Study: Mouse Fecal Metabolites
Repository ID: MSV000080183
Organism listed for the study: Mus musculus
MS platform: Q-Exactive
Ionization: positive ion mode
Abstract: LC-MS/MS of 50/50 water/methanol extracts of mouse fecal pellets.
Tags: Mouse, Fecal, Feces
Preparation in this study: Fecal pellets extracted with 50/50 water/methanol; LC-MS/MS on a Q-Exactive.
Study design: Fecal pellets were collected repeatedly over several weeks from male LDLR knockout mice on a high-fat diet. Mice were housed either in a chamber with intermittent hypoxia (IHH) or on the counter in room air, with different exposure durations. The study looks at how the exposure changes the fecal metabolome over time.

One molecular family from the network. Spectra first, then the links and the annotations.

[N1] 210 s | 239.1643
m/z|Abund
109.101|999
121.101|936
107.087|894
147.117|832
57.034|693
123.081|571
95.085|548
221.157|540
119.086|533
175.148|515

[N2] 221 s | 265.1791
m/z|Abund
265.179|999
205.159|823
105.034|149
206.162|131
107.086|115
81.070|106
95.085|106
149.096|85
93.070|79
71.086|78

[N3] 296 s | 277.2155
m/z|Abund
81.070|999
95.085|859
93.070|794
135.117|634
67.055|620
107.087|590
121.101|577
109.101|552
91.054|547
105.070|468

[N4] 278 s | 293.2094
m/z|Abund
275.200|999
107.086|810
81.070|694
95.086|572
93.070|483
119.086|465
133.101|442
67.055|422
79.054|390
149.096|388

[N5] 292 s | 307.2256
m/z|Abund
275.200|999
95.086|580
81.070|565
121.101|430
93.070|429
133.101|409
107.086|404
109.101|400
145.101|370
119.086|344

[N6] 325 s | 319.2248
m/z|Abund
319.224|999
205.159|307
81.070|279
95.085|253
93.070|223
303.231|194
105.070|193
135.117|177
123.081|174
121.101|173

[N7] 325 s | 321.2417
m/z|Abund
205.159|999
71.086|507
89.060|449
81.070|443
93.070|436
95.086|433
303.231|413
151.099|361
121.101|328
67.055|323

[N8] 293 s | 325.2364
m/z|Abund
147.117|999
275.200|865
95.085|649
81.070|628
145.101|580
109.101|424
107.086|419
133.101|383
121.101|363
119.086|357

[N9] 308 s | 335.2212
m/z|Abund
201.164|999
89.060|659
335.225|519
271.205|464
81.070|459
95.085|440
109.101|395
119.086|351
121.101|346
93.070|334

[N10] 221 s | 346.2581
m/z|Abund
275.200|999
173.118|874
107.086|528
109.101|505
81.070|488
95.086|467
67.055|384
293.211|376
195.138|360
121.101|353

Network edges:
N4 - N3: 15.994 (+O)
N7 - N3: 44.026 (+C2H4O)
N8 - N4: 32.027 (+CH4O)
N10 - N4: 53.049 (+H7NO2)
N4 - N1: 54.045 (+C4H6)
N7 - N6: 2.017 (+H2)
N9 - N7: 13.979 (+O -H2)
N7 - N2: 56.063 (+C4H8)
N8 - N5: 18.011 (+H2O)

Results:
N3: [M+H]+ of FA 18:4, C18H28O2; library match, given at the level the spectrum supports. Double-bond position and branching are not determined.
N4: The ion is C18H29O3+. Class: Fatty Acyls. Confidence 1.00.
N7: The ion is C20H33O3+. Confidence 1.00.
N8: The ion is C19H33O4+.
N10: Ion C18H36NO5+, likely [M+NH4]+ of C18H32O5; structure open.
N1: The ion is C14H23O3+.
N6: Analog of FA 18:4; mass difference +42.0106, +C2H2O. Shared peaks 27, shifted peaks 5. That gives C20H30O3 ([M+H]+). Treat the relationship as a lead only.
N9: Ion C20H31O4+, likely [M+H]+ of C20H30O4; structure open. Confidence 0.90.
N2: The ion is C16H25O3+.
N5: The ion is C19H31O3+.
